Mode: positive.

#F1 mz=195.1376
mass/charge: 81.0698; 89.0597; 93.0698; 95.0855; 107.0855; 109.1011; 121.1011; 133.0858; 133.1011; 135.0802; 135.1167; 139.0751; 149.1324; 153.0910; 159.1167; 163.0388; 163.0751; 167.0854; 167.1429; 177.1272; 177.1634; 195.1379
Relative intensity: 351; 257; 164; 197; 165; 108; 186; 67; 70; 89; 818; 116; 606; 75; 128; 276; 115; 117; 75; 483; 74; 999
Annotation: Composition C12H19O2+; not identified further. Confidence 1.00. RT = 17.5 min.
Peaks:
- 195.1379: C12H19O2+ (precursor)
- 177.1272: C12H17O+ (H2O lost)
- 167.1429: C11H19O+ (CO lost)
- 159.1167: C12H15+ (2 H2O lost)
- 153.0910: C9H13O2+ (C3H6 lost)
- 149.1324: C11H17+ (CH2O2 lost)
- 139.0751: C8H11O2+ (C4H8 lost)
- 135.1167: C10H15+ (C2H4O2 lost)
- 135.0802: C9H11O+ (C3H8O lost)
- 133.1011: C10H13+ (C2H6O2 lost)
- 121.1011: C9H13+ (C3H6O2 lost)
- 109.1011: C8H13+ (C4H6O2 lost)
- 107.0855: C8H11+ (C4H8O2 lost)
- 95.0855: C7H11+
- 93.0698: C7H9+
- 81.0698: C6H9+

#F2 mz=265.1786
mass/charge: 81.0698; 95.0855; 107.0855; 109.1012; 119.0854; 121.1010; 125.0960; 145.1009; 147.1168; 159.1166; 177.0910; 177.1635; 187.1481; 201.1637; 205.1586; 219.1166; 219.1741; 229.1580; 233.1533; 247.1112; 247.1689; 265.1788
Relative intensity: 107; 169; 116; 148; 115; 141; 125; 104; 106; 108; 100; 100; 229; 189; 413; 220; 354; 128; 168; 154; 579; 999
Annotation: Composition C16H25O3+; not identified further. Confidence 0.99. RT = 17.5 min.
Peaks:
- 265.1788: C16H25O3+ (precursor)
- 247.1689: C16H23O2+ (H2O lost)
- 233.1533: C15H21O2+ (CH4O lost)
- 229.1580: C16H21O+ (2 H2O lost)
- 219.1741: C15H23O+ (CH2O2 lost)
- 205.1586: C14H21O+ (C2H4O2 lost)
- 201.1637: C15H21+ (CH2O2 + H2O lost)
- 187.1481: C14H19+ (C2H6O3 lost)
- 177.1635: C13H21+ (C3H4O3 lost)
- 177.0910: C11H13O2+ (C5H12O lost)
- 159.1166: C12H15+
- 147.1168: C11H15+
- 145.1009: C11H13+
- 125.0960: C8H13O+
- 121.1010: C9H13+
- 119.0854: C9H11+
- 109.1012: C8H13+
- 107.0855: C8H11+
- 95.0855: C7H11+
- 81.0698: C6H9+

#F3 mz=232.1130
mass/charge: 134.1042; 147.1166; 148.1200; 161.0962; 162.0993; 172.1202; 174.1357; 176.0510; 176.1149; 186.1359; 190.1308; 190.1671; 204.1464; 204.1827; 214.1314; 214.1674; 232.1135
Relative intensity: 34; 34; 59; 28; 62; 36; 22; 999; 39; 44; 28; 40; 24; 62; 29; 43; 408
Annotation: No annotation. RT = 17.5 min

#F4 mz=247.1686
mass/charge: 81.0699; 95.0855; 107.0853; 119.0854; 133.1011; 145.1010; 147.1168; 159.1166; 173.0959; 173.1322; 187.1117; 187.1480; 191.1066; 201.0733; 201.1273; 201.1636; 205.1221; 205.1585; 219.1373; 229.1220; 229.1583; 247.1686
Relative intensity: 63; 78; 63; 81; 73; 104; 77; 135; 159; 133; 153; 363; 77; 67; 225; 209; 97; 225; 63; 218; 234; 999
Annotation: Composition C16H23O2+; not identified further. Confidence 0.99. RT = 17.5 min.
Peaks:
- 247.1686: C16H23O2+ (precursor)
- 229.1583: C16H21O+ (H2O lost)
- 219.1373: C14H19O2+ (C2H4 lost)
- 205.1585: C14H21O+ (C2H2O lost)
- 205.1221: C13H17O2+ (C3H6 lost)
- 201.1636: C15H21+ (CH2O2 lost)
- 201.1273: C14H17O+ (C2H6O lost)
- 191.1066: C12H15O2+ (C4H8 lost)
- 187.1480: C14H19+ (C2H4O2 lost)
- 187.1117: C13H15O+ (C3H8O lost)
- 173.1322: C13H17+ (C3H6O2 lost)
- 173.0959: C12H13O+ (C4H10O lost)
- 159.1166: C12H15+ (C4H8O2 lost)
- 147.1168: C11H15+
- 145.1010: C11H13+
- 133.1011: C10H13+
- 119.0854: C9H11+
- 107.0853: C8H11+
- 95.0855: C7H11+
- 81.0699: C6H9+

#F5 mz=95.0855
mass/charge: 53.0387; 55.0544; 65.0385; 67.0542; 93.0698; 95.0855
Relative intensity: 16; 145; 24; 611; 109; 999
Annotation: Composition C7H11+; not identified further. Confidence 1.00. RT = 17.5 min.
Peaks:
- 95.0855: C7H11+ (precursor)
- 67.0542: C5H7+ (C2H4 lost)
- 55.0544: C4H7+ (C3H4 lost)

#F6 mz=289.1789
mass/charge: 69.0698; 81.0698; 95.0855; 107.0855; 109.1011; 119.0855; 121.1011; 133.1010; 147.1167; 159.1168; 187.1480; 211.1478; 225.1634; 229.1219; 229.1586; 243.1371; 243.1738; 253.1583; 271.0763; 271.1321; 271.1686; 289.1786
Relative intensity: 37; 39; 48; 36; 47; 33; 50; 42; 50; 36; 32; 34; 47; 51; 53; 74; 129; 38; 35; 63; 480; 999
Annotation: Composition C18H25O3+; not identified further. Confidence 0.98. RT = 17.5 min.
Peaks:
- 289.1786: C18H25O3+ (precursor)
- 271.1686: C18H23O2+ (H2O lost)
- 253.1583: C18H21O+ (2 H2O lost)
- 243.1738: C17H23O+ (CH2O2 lost)
- 243.1371: C16H19O2+ (C2H6O lost)
- 229.1586: C16H21O+ (C2H4O2 lost)
- 229.1219: C15H17O2+ (C3H8O lost)
- 225.1634: C17H21+ (CH2O2 + H2O lost)
- 211.1478: C16H19+ (C2H6O3 lost)
- 187.1480: C14H19+
- 159.1168: C12H15+
- 147.1167: C11H15+
- 133.1010: C10H13+
- 121.1011: C9H13+
- 119.0855: C9H11+
- 109.1011: C8H13+
- 107.0855: C8H11+
- 95.0855: C7H11+
- 81.0698: C6H9+
- 69.0698: C5H9+

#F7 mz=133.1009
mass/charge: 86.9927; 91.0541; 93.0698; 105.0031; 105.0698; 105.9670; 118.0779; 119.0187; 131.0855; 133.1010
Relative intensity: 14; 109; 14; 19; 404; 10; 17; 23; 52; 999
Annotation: Composition C10H13+; not identified further. Confidence 1.00. RT = 17.6 min.
Peaks:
- 133.1010: C10H13+ (precursor)
- 105.0698: C8H9+ (C2H4 lost)
- 91.0541: C7H7+ (C3H6 lost)

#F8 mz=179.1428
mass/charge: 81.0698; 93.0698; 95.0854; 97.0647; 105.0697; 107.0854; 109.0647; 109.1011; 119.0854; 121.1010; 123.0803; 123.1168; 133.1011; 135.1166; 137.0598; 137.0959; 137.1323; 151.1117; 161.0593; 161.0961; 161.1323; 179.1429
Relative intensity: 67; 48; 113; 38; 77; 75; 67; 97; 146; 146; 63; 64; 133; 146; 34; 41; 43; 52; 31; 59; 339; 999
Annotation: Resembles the [M+H-2H2O]+ spectrum of 10-Hydroxydecanoic acid (O=C(O)CCCCCCCCCO, m/z 153.1274); the precursor differs by +C2H2. That gives C12H19O+. Most simply C2H2 more (two carbons and a double bond), position undetermined. The formula is firmer than the structure. RT = 17.6 min.
Peaks:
- 179.1429: C12H19O+ (precursor)
- 161.1323: C12H17+ (H2O lost)
- 151.1117: C10H15O+ (C2H4 lost)
- 137.1323: C10H17+ (C2H2O lost)
- 137.0959: C9H13O+ (C3H6 lost)
- 135.1166: C10H15+ (C2H4O lost)
- 133.1011: C10H13+ (C2H6O lost)
- 123.0803: C8H11O+ (C4H8 lost)
- 121.1010: C9H13+ (C3H6O lost)
- 119.0854: C9H11+ (C3H8O lost)
- 109.1011: C8H13+ (C4H6O lost)
- 109.0647: C7H9O+ (C5H10 lost)
- 107.0854: C8H11+ (C4H8O lost)
- 105.0697: C8H9+ (C4H10O lost)
- 97.0647: C6H9O+ (C6H10 lost)
- 95.0854: C7H11+ (C5H8O lost)
- 93.0698: C7H9+ (C5H10O lost)
- 81.0698: C6H9+ (C6H10O lost)

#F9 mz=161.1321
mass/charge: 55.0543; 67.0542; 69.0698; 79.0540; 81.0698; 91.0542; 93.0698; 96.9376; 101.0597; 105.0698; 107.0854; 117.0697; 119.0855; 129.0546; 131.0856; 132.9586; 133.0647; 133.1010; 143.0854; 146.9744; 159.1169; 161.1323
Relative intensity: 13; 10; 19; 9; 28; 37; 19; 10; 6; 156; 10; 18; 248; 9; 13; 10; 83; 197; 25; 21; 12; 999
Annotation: Composition C12H17+; not identified further. Confidence 1.00. RT = 17.6 min.
Candidates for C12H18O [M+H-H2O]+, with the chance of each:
- 6% 1-ethenyl-2-methyl-5-prop-1-en-2-ylcyclohex-2-en-1-ol, C=CC1(O)CC(C(=C)C)CC=C1C
- 4% 3-(6,6-dimethyl-2-bicyclo[3.1.1]hept-2-enyl)prop-2-en-1-ol, CC1(C)C2CC=C(C=CCO)C1C2
- 90% other
Peaks:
- 161.1323: C12H17+ (precursor)
- 133.1010: C10H13+ (C2H4 lost)
- 131.0856: C10H11+ (C2H6 lost)
- 119.0855: C9H11+ (C3H6 lost)
- 117.0697: C9H9+ (C3H8 lost)
- 105.0698: C8H9+ (C4H8 lost)
- 93.0698: C7H9+ (C5H8 lost)
- 91.0542: C7H7+ (C5H10 lost)
- 81.0698: C6H9+ (C6H8 lost)
- 69.0698: C5H9+ (C7H8 lost)
- 67.0542: C5H7+ (C7H10 lost)
- 55.0543: C4H7+

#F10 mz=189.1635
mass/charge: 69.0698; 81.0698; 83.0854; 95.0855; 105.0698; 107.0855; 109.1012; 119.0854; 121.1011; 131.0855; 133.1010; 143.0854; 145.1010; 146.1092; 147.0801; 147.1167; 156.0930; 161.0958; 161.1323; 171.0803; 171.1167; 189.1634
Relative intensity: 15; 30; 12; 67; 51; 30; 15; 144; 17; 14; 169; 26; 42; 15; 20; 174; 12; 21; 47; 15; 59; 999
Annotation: Composition C14H21+; not identified further. Confidence 1.00. RT = 17.6 min.
Peaks:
- 189.1634: C14H21+ (precursor)
- 161.1323: C12H17+ (C2H4 lost)
- 147.1167: C11H15+ (C3H6 lost)
- 145.1010: C11H13+ (C3H8 lost)
- 133.1010: C10H13+ (C4H8 lost)
- 131.0855: C10H11+ (C4H10 lost)
- 121.1011: C9H13+ (C5H8 lost)
- 119.0854: C9H11+ (C5H10 lost)
- 109.1012: C8H13+ (C6H8 lost)
- 107.0855: C8H11+ (C6H10 lost)
- 105.0698: C8H9+ (C6H12 lost)
- 95.0855: C7H11+ (C7H10 lost)
- 83.0854: C6H11+
- 81.0698: C6H9+
- 69.0698: C5H9+

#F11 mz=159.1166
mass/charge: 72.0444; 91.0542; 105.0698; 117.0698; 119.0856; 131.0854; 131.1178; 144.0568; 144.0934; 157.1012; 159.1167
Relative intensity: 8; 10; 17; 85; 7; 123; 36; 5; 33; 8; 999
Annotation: Composition C12H15+; not identified further. Confidence 1.00. RT = 17.6 min.
Peaks:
- 159.1167: C12H15+ (precursor)
- 144.0934: C11H12+•
- 131.0854: C10H11+ (C2H4 lost)
- 119.0856: C9H11+ (C3H4 lost)
- 117.0698: C9H9+ (C3H6 lost)
- 105.0698: C8H9+ (C4H6 lost)
- 91.0542: C7H7+ (C5H8 lost)

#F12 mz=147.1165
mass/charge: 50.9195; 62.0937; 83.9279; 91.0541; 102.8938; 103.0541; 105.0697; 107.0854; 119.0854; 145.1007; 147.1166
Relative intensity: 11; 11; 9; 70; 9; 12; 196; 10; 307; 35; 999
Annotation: Composition C11H15+; not identified further. Confidence 1.00. RT = 17.6 min.
Peaks:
- 147.1166: C11H15+ (precursor)
- 119.0854: C9H11+ (C2H4 lost)
- 105.0697: C8H9+ (C3H6 lost)
- 91.0541: C7H7+ (C4H8 lost)

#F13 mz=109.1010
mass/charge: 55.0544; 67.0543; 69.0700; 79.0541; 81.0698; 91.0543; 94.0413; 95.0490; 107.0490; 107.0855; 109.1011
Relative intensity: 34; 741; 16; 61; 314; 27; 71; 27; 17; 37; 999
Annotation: Composition C8H13+; not identified further. Confidence 1.00. RT = 17.6 min.
Peaks:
- 109.1011: C8H13+ (precursor)
- 81.0698: C6H9+ (C2H4 lost)
- 79.0541: C6H7+ (C2H6 lost)
- 67.0543: C5H7+ (C3H6 lost)
- 55.0544: C4H7+ (C4H6 lost)

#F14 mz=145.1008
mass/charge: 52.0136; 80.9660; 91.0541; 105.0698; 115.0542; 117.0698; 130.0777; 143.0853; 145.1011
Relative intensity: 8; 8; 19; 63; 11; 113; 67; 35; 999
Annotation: Composition C11H13+; not identified further. Confidence 1.00. RT = 17.6 min.
Peaks:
- 145.1011: C11H13+ (precursor)
- 130.0777: C10H10+•
- 117.0698: C9H9+ (C2H4 lost)
- 115.0542: C9H7+ (C2H6 lost)
- 105.0698: C8H9+ (C3H4 lost)
- 91.0541: C7H7+ (C4H6 lost)

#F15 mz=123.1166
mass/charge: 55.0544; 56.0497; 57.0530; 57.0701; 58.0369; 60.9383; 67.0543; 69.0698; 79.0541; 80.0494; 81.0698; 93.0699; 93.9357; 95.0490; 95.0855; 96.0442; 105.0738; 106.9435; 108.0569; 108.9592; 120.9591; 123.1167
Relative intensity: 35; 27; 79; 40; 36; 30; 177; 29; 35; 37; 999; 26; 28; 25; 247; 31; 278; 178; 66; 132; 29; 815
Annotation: Composition C9H15+; not identified further. Confidence 0.99. RT = 17.6 min.
Peaks:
- 123.1167: C9H15+ (precursor)
- 95.0855: C7H11+ (C2H4 lost)
- 81.0698: C6H9+ (C3H6 lost)
- 67.0543: C5H7+ (C4H8 lost)

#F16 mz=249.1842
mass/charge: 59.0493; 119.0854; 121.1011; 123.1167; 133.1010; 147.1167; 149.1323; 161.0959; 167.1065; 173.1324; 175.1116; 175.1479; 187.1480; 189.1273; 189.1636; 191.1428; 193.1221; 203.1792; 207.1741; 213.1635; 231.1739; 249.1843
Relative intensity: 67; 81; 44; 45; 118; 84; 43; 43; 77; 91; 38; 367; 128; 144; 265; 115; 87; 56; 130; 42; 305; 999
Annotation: Composition C16H25O2+; not identified further. Confidence 1.00. RT = 17.6 min.
Peaks:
- 249.1843: C16H25O2+ (precursor)
- 231.1739: C16H23O+ (H2O lost)
- 213.1635: C16H21+ (2 H2O lost)
- 207.1741: C14H23O+ (C2H2O lost)
- 203.1792: C15H23+ (CH2O2 lost)
- 193.1221: C12H17O2+ (C4H8 lost)
- 191.1428: C13H19O+ (C3H6O lost)
- 189.1636: C14H21+ (C2H4O2 lost)
- 189.1273: C13H17O+ (C3H8O lost)
- 187.1480: C14H19+ (C2H6O2 lost)
- 175.1479: C13H19+ (C3H6O2 lost)
- 175.1116: C12H15O+ (C4H10O lost)
- 173.1324: C13H17+ (C3H8O2 lost)
- 167.1065: C10H15O2+ (C6H10 lost)
- 161.0959: C11H13O+ (C5H12O lost)
- 149.1323: C11H17+
- 147.1167: C11H15+
- 133.1010: C10H13+
- 123.1167: C9H15+
- 121.1011: C9H13+
- 119.0854: C9H11+
- 59.0493: C3H7O+

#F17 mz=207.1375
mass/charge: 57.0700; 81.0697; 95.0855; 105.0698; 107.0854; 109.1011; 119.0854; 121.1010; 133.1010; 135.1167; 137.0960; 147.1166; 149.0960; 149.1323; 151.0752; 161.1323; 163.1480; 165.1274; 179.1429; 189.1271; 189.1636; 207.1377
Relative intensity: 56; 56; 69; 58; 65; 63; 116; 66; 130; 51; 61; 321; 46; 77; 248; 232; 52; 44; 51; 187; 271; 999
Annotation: Composition C13H19O2+; not identified further. Confidence 0.99. RT = 17.6 min.
Peaks:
- 207.1377: C13H19O2+ (precursor)
- 189.1271: C13H17O+ (H2O lost)
- 179.1429: C12H19O+ (CO lost)
- 165.1274: C11H17O+ (C2H2O lost)
- 163.1480: C12H19+ (CO2 lost)
- 161.1323: C12H17+ (CH2O2 lost)
- 151.0752: C9H11O2+ (C4H8 lost)
- 149.1323: C11H17+ (C2H2O2 lost)
- 149.0960: C10H13O+ (C3H6O lost)
- 147.1166: C11H15+ (C2H4O2 lost)
- 137.0960: C9H13O+ (C4H6O lost)
- 135.1167: C10H15+ (C3H4O2 lost)
- 133.1010: C10H13+ (C3H6O2 lost)
- 121.1010: C9H13+ (C4H6O2 lost)
- 119.0854: C9H11+ (C4H8O2 lost)
- 109.1011: C8H13+ (C5H6O2 lost)
- 107.0854: C8H11+
- 105.0698: C8H9+
- 95.0855: C7H11+
- 81.0697: C6H9+
- 57.0700: C4H9+

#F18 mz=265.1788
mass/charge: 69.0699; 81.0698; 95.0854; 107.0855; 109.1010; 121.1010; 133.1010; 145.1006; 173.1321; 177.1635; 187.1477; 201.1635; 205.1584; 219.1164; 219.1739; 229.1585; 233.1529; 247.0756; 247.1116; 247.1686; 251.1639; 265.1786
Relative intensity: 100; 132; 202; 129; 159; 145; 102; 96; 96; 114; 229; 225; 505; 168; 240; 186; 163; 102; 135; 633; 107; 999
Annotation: Composition C16H25O3+; not identified further. Confidence 0.99. RT = 17.7 min.
Peaks:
- 265.1786: C16H25O3+ (precursor)
- 251.1639: C15H23O3+ (CH2 lost)
- 247.1686: C16H23O2+ (H2O lost)
- 233.1529: C15H21O2+ (CH4O lost)
- 229.1585: C16H21O+ (2 H2O lost)
- 219.1739: C15H23O+ (CH2O2 lost)
- 205.1584: C14H21O+ (C2H4O2 lost)
- 201.1635: C15H21+ (CH2O2 + H2O lost)
- 187.1477: C14H19+ (C2H6O3 lost)
- 177.1635: C13H21+ (C3H4O3 lost)
- 173.1321: C13H17+ (C3H8O3 lost)
- 145.1006: C11H13+
- 133.1010: C10H13+
- 121.1010: C9H13+
- 109.1010: C8H13+
- 107.0855: C8H11+
- 95.0854: C7H11+
- 81.0698: C6H9+
- 69.0699: C5H9+

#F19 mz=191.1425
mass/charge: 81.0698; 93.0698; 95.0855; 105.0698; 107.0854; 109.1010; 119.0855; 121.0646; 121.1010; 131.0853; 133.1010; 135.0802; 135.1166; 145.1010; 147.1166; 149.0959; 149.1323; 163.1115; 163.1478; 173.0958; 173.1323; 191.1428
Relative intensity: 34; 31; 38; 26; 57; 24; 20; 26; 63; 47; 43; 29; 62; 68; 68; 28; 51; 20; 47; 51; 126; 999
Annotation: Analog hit: b-Caryophyllene oxide | C=C1CCC2OC2(C)CCC2C1CC2(C)C | [M+H]+ | delta -30.0470 | -C2H6. Formula C13H18O, [M+H]+. The scaffold is a hypothesis. RT = 17.7 min.
Peaks:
- 191.1428: C13H19O+ (precursor)
- 173.1323: C13H17+ (H2O lost)
- 163.1478: C12H19+ (CO lost)
- 149.1323: C11H17+ (C2H2O lost)
- 149.0959: C10H13O+ (C3H6 lost)
- 147.1166: C11H15+ (C2H4O lost)
- 145.1010: C11H13+ (C2H6O lost)
- 135.1166: C10H15+ (C3H4O lost)
- 135.0802: C9H11O+ (C4H8 lost)
- 133.1010: C10H13+ (C3H6O lost)
- 131.0853: C10H11+ (C3H8O lost)
- 121.1010: C9H13+ (C4H6O lost)
- 121.0646: C8H9O+ (C5H10 lost)
- 119.0855: C9H11+ (C4H8O lost)
- 109.1010: C8H13+ (C5H6O lost)
- 107.0854: C8H11+ (C5H8O lost)
- 105.0698: C8H9+ (C5H10O lost)
- 95.0855: C7H11+ (C6H8O lost)
- 93.0698: C7H9+ (C6H10O lost)
- 81.0698: C6H9+

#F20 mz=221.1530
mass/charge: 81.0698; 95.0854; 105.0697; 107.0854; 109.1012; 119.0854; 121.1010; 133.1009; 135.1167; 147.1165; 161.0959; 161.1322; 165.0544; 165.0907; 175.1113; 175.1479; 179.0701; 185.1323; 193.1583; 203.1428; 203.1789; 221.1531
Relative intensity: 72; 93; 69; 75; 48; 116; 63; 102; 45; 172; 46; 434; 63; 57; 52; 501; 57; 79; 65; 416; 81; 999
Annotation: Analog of Valerenic acid (CC(=CC1CCC(C)C2CCC(C)=C12)C(=O)O); mass difference -14.0157, -CH2. That gives C14H20O2 ([M+H]+). Suggests one CH2 fewer (demethylated form or lower homolog). The scaffold is a hypothesis. RT = 17.7 min.
Peaks:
- 221.1531: C14H21O2+ (precursor)
- 203.1428: C14H19O+ (H2O lost)
- 185.1323: C14H17+ (2 H2O lost)
- 175.1479: C13H19+ (CH2O2 lost)
- 175.1113: C12H15O+ (C2H6O lost)
- 165.0907: C10H13O2+ (C4H8 lost)
- 161.1322: C12H17+ (C2H4O2 lost)
- 161.0959: C11H13O+ (C3H8O lost)
- 147.1165: C11H15+ (C3H6O2 lost)
- 135.1167: C10H15+ (C4H6O2 lost)
- 133.1009: C10H13+ (C4H8O2 lost)
- 121.1010: C9H13+
- 119.0854: C9H11+
- 109.1012: C8H13+
- 107.0854: C8H11+
- 105.0697: C8H9+
- 95.0854: C7H11+
- 81.0698: C6H9+

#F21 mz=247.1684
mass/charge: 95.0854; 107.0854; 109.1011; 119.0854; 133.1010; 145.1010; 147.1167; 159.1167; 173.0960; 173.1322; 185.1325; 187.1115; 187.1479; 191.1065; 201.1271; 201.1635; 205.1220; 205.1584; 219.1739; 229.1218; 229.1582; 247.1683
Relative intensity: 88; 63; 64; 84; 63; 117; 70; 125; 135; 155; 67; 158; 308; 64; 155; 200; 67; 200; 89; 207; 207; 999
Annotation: Composition C16H23O2+; not identified further. Confidence 0.99. May be an in-source fragment of F18. RT = 17.7 min.
Peaks:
- 247.1683: C16H23O2+ (precursor)
- 229.1582: C16H21O+ (H2O lost)
- 219.1739: C15H23O+ (CO lost)
- 205.1584: C14H21O+ (C2H2O lost)
- 205.1220: C13H17O2+ (C3H6 lost)
- 201.1635: C15H21+ (CH2O2 lost)
- 201.1271: C14H17O+ (C2H6O lost)
- 191.1065: C12H15O2+ (C4H8 lost)
- 187.1479: C14H19+ (C2H4O2 lost)
- 187.1115: C13H15O+ (C3H8O lost)
- 185.1325: C14H17+ (C2H6O2 lost)
- 173.1322: C13H17+ (C3H6O2 lost)
- 173.0960: C12H13O+ (C4H10O lost)
- 159.1167: C12H15+ (C4H8O2 lost)
- 147.1167: C11H15+
- 145.1010: C11H13+
- 133.1010: C10H13+
- 119.0854: C9H11+
- 109.1011: C8H13+
- 107.0854: C8H11+
- 95.0854: C7H11+

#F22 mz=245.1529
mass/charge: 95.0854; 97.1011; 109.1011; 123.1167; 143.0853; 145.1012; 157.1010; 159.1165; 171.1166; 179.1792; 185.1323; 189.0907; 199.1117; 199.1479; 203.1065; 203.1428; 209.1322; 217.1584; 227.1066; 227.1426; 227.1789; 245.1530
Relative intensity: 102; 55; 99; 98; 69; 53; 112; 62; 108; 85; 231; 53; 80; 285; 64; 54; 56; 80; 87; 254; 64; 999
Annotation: Composition C16H21O2+; not identified further. Confidence 1.00. RT = 17.7 min.
Peaks:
- 245.1530: C16H21O2+ (precursor)
- 227.1426: C16H19O+ (H2O lost)
- 217.1584: C15H21O+ (CO lost)
- 209.1322: C16H17+ (2 H2O lost)
- 203.1428: C14H19O+ (C2H2O lost)
- 203.1065: C13H15O2+ (C3H6 lost)
- 199.1479: C15H19+ (CH2O2 lost)
- 199.1117: C14H15O+ (C2H6O lost)
- 189.0907: C12H13O2+ (C4H8 lost)
- 185.1323: C14H17+ (C2H4O2 lost)
- 171.1166: C13H15+ (C3H6O2 lost)
- 159.1165: C12H15+ (C4H6O2 lost)
- 157.1010: C12H13+ (C4H8O2 lost)
- 145.1012: C11H13+
- 143.0853: C11H11+
- 123.1167: C9H15+
- 109.1011: C8H13+
- 97.1011: C7H13+
- 95.0854: C7H11+

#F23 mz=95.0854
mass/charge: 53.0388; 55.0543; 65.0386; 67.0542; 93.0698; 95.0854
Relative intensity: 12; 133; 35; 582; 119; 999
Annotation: Composition C7H11+; not identified further. Confidence 1.00. RT = 17.7 min.
Peaks:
- 95.0854: C7H11+ (precursor)
- 67.0542: C5H7+ (C2H4 lost)
- 65.0386: C5H5+ (C2H6 lost)
- 55.0543: C4H7+ (C3H4 lost)

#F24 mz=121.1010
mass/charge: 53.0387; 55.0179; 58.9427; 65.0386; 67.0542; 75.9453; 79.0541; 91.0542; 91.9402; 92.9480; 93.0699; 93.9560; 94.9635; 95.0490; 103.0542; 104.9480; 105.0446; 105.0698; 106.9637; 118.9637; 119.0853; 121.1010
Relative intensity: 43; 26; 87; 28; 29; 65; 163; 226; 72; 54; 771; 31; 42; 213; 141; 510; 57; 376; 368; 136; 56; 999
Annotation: Composition C9H13+; not identified further. Confidence 1.00. RT = 17.7 min.
Peaks:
- 121.1010: C9H13+ (precursor)
- 105.0698: C8H9+ (CH4 lost)
- 93.0699: C7H9+ (C2H4 lost)
- 91.0542: C7H7+ (C2H6 lost)
- 79.0541: C6H7+ (C3H6 lost)
- 53.0387: C4H5+ (C5H8 lost)

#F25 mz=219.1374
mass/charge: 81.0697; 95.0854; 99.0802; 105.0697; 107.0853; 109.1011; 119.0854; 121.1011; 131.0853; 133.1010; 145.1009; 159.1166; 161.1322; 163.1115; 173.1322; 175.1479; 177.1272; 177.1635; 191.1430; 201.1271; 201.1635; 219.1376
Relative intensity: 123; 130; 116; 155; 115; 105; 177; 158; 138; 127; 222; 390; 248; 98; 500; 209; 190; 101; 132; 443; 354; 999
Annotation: Composition C14H19O2+; not identified further. Confidence 1.00. RT = 17.7 min.
Peaks:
- 219.1376: C14H19O2+ (precursor)
- 201.1271: C14H17O+ (H2O lost)
- 191.1430: C13H19O+ (CO lost)
- 177.1272: C12H17O+ (C2H2O lost)
- 175.1479: C13H19+ (CO2 lost)
- 173.1322: C13H17+ (CH2O2 lost)
- 163.1115: C11H15O+ (C3H4O lost)
- 161.1322: C12H17+ (C2H2O2 lost)
- 159.1166: C12H15+ (C2H4O2 lost)
- 145.1009: C11H13+ (C3H6O2 lost)
- 133.1010: C10H13+ (C4H6O2 lost)
- 131.0853: C10H11+ (C4H8O2 lost)
- 121.1011: C9H13+ (C5H6O2 lost)
- 119.0854: C9H11+
- 109.1011: C8H13+
- 107.0853: C8H11+
- 105.0697: C8H9+
- 99.0802: C6H11O+
- 95.0854: C7H11+
- 81.0697: C6H9+

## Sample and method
Mass spectrometer: Q Exactive HF
Method: LC-HRMS Q Exactive HF, positive mode
Material: river surface water
Extract: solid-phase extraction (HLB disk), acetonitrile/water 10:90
Setting: river, Luxembourg monitoring
Study: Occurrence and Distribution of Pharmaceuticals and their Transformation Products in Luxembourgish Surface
